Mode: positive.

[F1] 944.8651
573.4868 ; intensité 36 = C37H65O4+ / 601.5182 ; intensité 129 = C39H69O4+ / 603.5329 ; intensité 18 = C39H71O4+ / 617.5528 ; intensité 42 / 631.5646 ; intensité 38 = C41H75O4+ / 645.5828 ; intensité 182 = C42H77O4+ / 647.5969 ; intensité 173 = C42H79O4+ / 673.6113 ; intensité 36 = C44H81O4+ / 927.8417 ; intensité 38 / 944.8644 ; intensité 1000 = C60H114NO6+ precursor
Composition C60H114NO6+; not identified further. Class: Glycerolipids. Estimated probability 0.99. Retention time: 11.0 min.

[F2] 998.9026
599.5002 ; intensité 40 = C39H67O4+ / 601.5191 ; intensité 38 = C39H69O4+ / 671.5984 ; intensité 10 = C44H79O4+ / 675.6299 ; intensité 13 = C44H83O4+ / 699.6343 ; intensité 59 / 701.6491 ; intensité 120 / 703.6506 ; intensité 15 / 940.8428 ; intensité 77 = C61H112O6+• / 981.8848 ; intensité 64 = C64H117O6+ loss of NH3 / 998.9130 ; intensité 1000 = C64H120NO6+ precursor
Composition C64H120NO6+; not identified further. Class: Glycerolipids. Estimated probability 0.99. Retention time: 11.3 min.

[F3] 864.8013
59.0625 ; intensité 21 / 88.1127 ; intensité 126 / 547.4784 ; intensité 22 / 548.4720 ; intensité 26 / 549.4799 ; intensité 21 / 550.4918 ; intensité 49 / 551.5017 ; intensité 42 = C35H67O4+ / 576.5179 ; intensité 14 = C33H70NO6+ / 804.7455 ; intensité 12 = C51H98NO5+ loss of C3H8O / 864.7910 ; intensité 1000 = C54H106NO6+ precursor
Composition C54H106NO6+; not identified further. Class: Glycerolipids. Estimated probability 0.91. Retention time: 10.1 min.

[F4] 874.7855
184.0723 ; intensité 20 / 575.5033 ; intensité 331 = C37H67O4+ / 577.5184 ; intensité 137 = C37H69O4+ / 601.5182 ; intensité 176 = C39H69O4+ / 603.5334 ; intensité 122 = C39H71O4+ / 689.6442 ; intensité 277 = C45H85O4+ loss of C10H19NO2 / 857.7591 ; intensité 39 = C55H101O6+ loss of NH3 / 874.7818 ; intensité 1000 = C55H104NO6+ precursor
[M+NH4]+ of TG 52:3, C55H100O6 (rule-based lipid annotation). Retention time: 12.4 min.

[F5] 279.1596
121.0277 ; intensité 109 = C7H5O2+ loss of C9H18O2 / 149.0224 ; intensité 1000 = C8H5O3+ loss of C8H18O / 205.0850 ; intensité 126 = C12H13O3+ loss of C4H10O / 279.1583 ; intensité 90 = C16H23O4+ precursor
Ion C16H23O4+, likely [M+H]+ of C16H22O4; structure open. Class: Benzene and substituted derivatives. Estimated probability 0.97. Retention time: 11.6 min.
Candidates for C16H22O4 [M+H]+, with the chance of each: Octyl hydrogen phthalate, CCCCCCCCOC(=O)c1ccccc1C(=O)O, p=0.46; Dibutyl phthalate, CCCCOC(=O)c1ccccc1C(=O)OCCCC, p=0.11; Diisobutyl phthalate, CC(C)COC(=O)c1ccccc1C(=O)OCC(C)C, p=0.04; other, p=0.39

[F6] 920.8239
601.5155 ; intensité 110 / 603.5327 ; intensité 212 = C39H71O4+ / 604.5377 ; intensité 59 / 605.5434 ; intensité 160 / 620.5268 ; intensité 130 = C38H70NO5+ / 621.5362 ; intensité 145 / 631.5687 ; intensité 59 / 885.7855 ; intensité 141 = C57H105O6+ loss of H2O + NH3 / 903.7928 ; intensité 102 = C57H107O7+ loss of NH3 / 920.8102 ; intensité 1000
Composition C57H110NO7+; not identified further. Class: Glycerolipids. Estimated probability 0.98. Retention time: 9.8 min.

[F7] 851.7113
550.4905 ; intensité 46 / 551.5021 ; intensité 213 / 552.5059 ; intensité 437 / 577.5191 ; intensité 531 = C37H69O4+ / 578.5218 ; intensité 1000 / 580.5352 ; intensité 33
Best ion formula, uncertain: C53H96NaO6+. Retention time: 11.0 min.

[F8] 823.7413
313.2712 ; intensité 52 = C19H37O3+ / 549.4839 ; intensité 837 = C35H65O4+ / 550.4780 ; intensité 85 / 551.5033 ; intensité 1000 = C35H67O4+ / 552.4956 ; intensité 61 / 640.6039 ; intensité 66 / 763.4716 ; intensité 56 / 763.5164 ; intensité 64 / 764.5903 ; intensité 147 / 805.6972 ; intensité 58
Best ion formula, uncertain: C51H99O7+. Retention time: 9.4 min.

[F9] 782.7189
184.0725 ; intensité 44 = C9H12O4+• / 264.2666 ; intensité 32 = C18H34N+ / 495.4357 ; intensité 27 = C31H59O4+ / 509.4576 ; intensité 421 = C32H61O4+ / 523.4713 ; intensité 319 = C33H63O4+ / 537.4887 ; intensité 367 = C34H65O4+ / 551.5065 ; intensité 38 / 599.4910 ; intensité 25 / 602.5819 ; intensité 76 / 782.7179 ; intensité 1000 = C48H96NO6+ precursor
Best ion formula, uncertain: C48H96NO6+. Retention time: 10.2 min.

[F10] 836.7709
59.0619 ; intensité 32 / 88.1126 ; intensité 455 / 521.4561 ; intensité 35 / 549.4874 ; intensité 87 = C35H65O4+ / 551.5026 ; intensité 130 = C35H67O4+ / 563.4659 ; intensité 71 / 577.5180 ; intensité 1000 = C37H69O4+ / 605.5529 ; intensité 111 / 653.6073 ; intensité 31 / 776.6758 ; intensité 33
Composition C52H102NO6+; not identified further. Class: Glycerolipids. Estimated probability 0.99. Retention time: 9.8 min.

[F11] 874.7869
265.2517 ; intensité 83 = C18H33O+ / 339.2887 ; intensité 72 = C21H39O3+ / 575.5004 ; intensité 1000 = C37H67O4+ / 577.0742 ; intensité 66 / 577.5140 ; intensité 374 = C37H69O4+ / 601.5162 ; intensité 491 = C39H69O4+ / 603.5316 ; intensité 732 = C39H71O4+ / 857.7584 ; intensité 378 = C55H101O6+ loss of NH3 / 871.9958 ; intensité 66 / 874.7839 ; intensité 562 = C55H104NO6+ precursor
Lipid: TG 52:3 (C55H100O6, [M+NH4]+). Only the total of carbons and double bonds is known. Retention time: 10.4 min.

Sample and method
Organism or sample type: Mus musculus
This injection: time: 24 weeks of age; strain: C57BL/6; treatment: control diet; material: sciatic nerve
Dataset: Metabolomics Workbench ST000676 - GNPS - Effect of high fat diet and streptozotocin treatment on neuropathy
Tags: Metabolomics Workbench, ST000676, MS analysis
